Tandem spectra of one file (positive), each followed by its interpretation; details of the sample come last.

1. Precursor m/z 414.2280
strong (>30%): 397.2017 [C24H29O5+ (loss of NH3)]
medium (5-30%): 351.1964 [C23H27O3+ (loss of CH5NO2)] 369.2068 [C23H29O4+ (loss of CH3NO)] 81.0702 [C6H9+] 414.2255 [C24H32NO5+ precursor] 107.0859 [C8H11+] 160.0998 95.0858 [C7H11+] 119.0856 [C9H11+] 323.2010 [C22H27O2+ (loss of C2H5NO3)] 379.1913 [C24H27O4+ (loss of H2O + NH3)] 341.2115 [C22H29O3+ (loss of C2H3NO2)] 109.1013 [C8H13+] 133.1016 [C10H13+] 245.1182 [C15H17O3+ (loss of C9H15NO2)] 203.1069 [C13H15O2+] 93.0700 [C7H9+] 121.1015 [C9H13+]
Assignment: Best ion formula, uncertain: C24H32NO5+. RT 714 s.

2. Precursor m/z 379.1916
strong (>30%): 379.1906 [C24H27O4+ precursor] 245.0811 [C14H13O4+ (loss of C10H14)]
medium (5-30%): 261.1278 [C19H17O+ (loss of C5H10O3)] 351.1967 [C23H27O3+ (loss of CO)] 217.0498 [C12H9O4+ (loss of C12H18)] 296.1045 [C18H16O4+•] 253.1225 [C17H17O2+ (loss of C7H10O2)] 133.1017 [C10H13+] 121.1014 [C9H13+] 309.1119 [C19H17O4+ (loss of C5H10)] 119.0858 [C9H11+] 230.0580 [C13H10O4+•] 123.1172 [C9H15+] 315.1754 [C23H23O+ (loss of CH2O2 + H2O)] 135.1172 [C10H15+] 107.0859 [C8H11+] 305.1182 [C20H17O3+ (loss of C4H10O)] 105.0701 [C8H9+]
Assignment: Best ion formula, uncertain: C24H27O4+. Another ion of the same compound would help confirm this. RT 714 s.

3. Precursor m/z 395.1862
strong (>30%): 395.1861 [C24H27O5+ precursor]
medium (5-30%): 273.0759 [C15H13O5+ (loss of C9H14)] 261.0758 [C14H13O5+ (loss of C10H14)] 121.1014 [C9H13+] 275.0908 [C15H15O5+ (loss of C9H12)] 93.0701 [C7H9+] 246.0526 [C13H10O5+•] 312.0991 [C18H16O5+•] 219.0294 [C11H7O5+ (loss of C13H20)] 377.1750 [C24H25O4+ (loss of H2O)] 327.1230 [C19H19O5+ (loss of C5H8)] 243.0658 [C14H11O4+ (loss of C10H16O)] 233.0452 [C12H9O5+ (loss of C12H18)] 260.0677 [C14H12O5+•] 321.1122 [C20H17O4+ (loss of C4H10O)]
weak (<5%): 105.0702 [C8H9+] 119.0857 [C9H11+] 245.0808 [C14H13O4+ (loss of C10H14O)]
Assignment: Level 4: C24H27O5+. RT 718 s.

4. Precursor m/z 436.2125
strong (>30%): 380.2227 [C24H30NO3+ (loss of C2O2)]
medium (5-30%): 390.2075 [C25H28NO3+ (loss of CH2O2)] 408.2136 322.1791 [C21H24NO2+ (loss of C5H6O3)] 107.0859 [C8H11+] 311.1881 [C20H25NO2+•] 121.1014 [C9H13+] 105.0699 [C8H9+] 93.0701 [C7H9+] 418.2028 [C26H28NO4+ (loss of H2O)] 350.1764 [C22H24NO3+ (loss of C4H6O2)] 216.0662 [C12H10NO3+] 268.1336 [C17H18NO2+ (loss of C9H12O3)] 296.1642 [C19H22NO2+ (loss of C7H8O3)] 119.0858 [C9H11+] 282.1138 [C17H16NO3+ (loss of C9H14O2)] 362.2128 [C24H28NO2+ (loss of C2H2O3)] 133.0648 [C9H9O+]
Assignment: Composition C26H30NO5+; not identified further. RT 718 s.

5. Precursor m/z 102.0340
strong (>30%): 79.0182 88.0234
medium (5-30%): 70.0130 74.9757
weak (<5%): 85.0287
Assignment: Unassigned. RT 719 s.

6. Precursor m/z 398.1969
strong (>30%): 398.1991 [C23H28NO5+ precursor] 352.1917 [C22H26NO3+ (loss of CH2O2)] 230.0816 [C13H12NO3+ (loss of C10H16O2)]
medium (5-30%): 121.1014 [C9H13+] 242.0815 [C14H12NO3+ (loss of C9H16O2)] 284.1283 [C17H18NO3+ (loss of C6H10O2)] 296.1282 [C18H18NO3+ (loss of C5H10O2)] 214.0865 [C13H12NO2+ (loss of C10H16O3)] 268.0972 [C16H14NO3+ (loss of C7H14O2)] 256.0981 [C15H14NO3+ (loss of C8H14O2)] 109.1015 [C8H13+] 123.1171 [C9H15+] 270.1125 [C16H16NO3+ (loss of C7H12O2)] 202.0863 [C12H12NO2+ (loss of C11H16O3)] 93.0701 [C7H9+] 81.0710 107.0857 [C8H11+] 175.0756 [C11H11O2+]
Assignment: Best ion formula, uncertain: C23H28NO5+. RT 721 s.

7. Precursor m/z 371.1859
strong (>30%): 371.1861 [C22H27O5+ precursor] 297.1848 [C20H25O2+ (loss of C2H2O3)] 325.1801 [C21H25O3+ (loss of CH2O2)]
medium (5-30%): 281.1900 [C20H25O+ (loss of C2H2O4)] 231.1019 [C14H15O3+ (loss of C8H12O2)] 187.1121 [C13H15O+ (loss of C9H12O4)] 151.0392 [C8H7O3+] 353.1754 [C22H25O4+ (loss of H2O)] 217.1228 [C14H17O2+ (loss of C8H10O3)] 119.0857 [C9H11+] 189.0914 [C12H13O2+ (loss of C10H14O3)] 107.0857 [C8H11+] 147.1169 [C11H15+] 229.1227 [C15H17O2+ (loss of C7H10O3)] 95.0857 [C7H11+] 203.1071 [C13H15O2+ (loss of C9H12O3)] 93.0701 [C7H9+] 239.1434 [C17H19O+ (loss of C5H8O4)]
Assignment: Best ion formula, uncertain: C22H27O5+. RT 721 s.

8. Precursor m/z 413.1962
strong (>30%): 413.1951 [C24H29O6+ precursor]
medium (5-30%): 339.1969 [C22H27O3+ (loss of C2H2O3)] 107.0857 [C8H11+] 119.0857 [C9H11+] 81.0701 [C6H9+] 95.0856 [C7H11+] 105.0698 [C8H9+] 395.1859 [C24H27O5+ (loss of H2O)] 93.0699 [C7H9+] 121.1010 [C9H13+] 109.1013 [C8H13+] 133.1013 [C10H13+] 277.1212 [C19H17O2+ (loss of C5H12O4)] 269.1165 [C17H17O3+ (loss of C7H12O3)] 367.1896 [C23H27O4+ (loss of CH2O2)] 159.1166 [C12H15+] 145.1010 [C11H13+]
weak (<5%): 147.1165 [C11H15+]
Assignment: Best ion formula, uncertain: C24H29O6+. RT 723 s.

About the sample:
Organism: Solanum lycopersicum
Mass spectrometer: Q Exactive
Extract: moist swab (50% ethanol)
Material: Surface
Method: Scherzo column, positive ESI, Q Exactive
Study: Tomato Endophyte Positive Mode
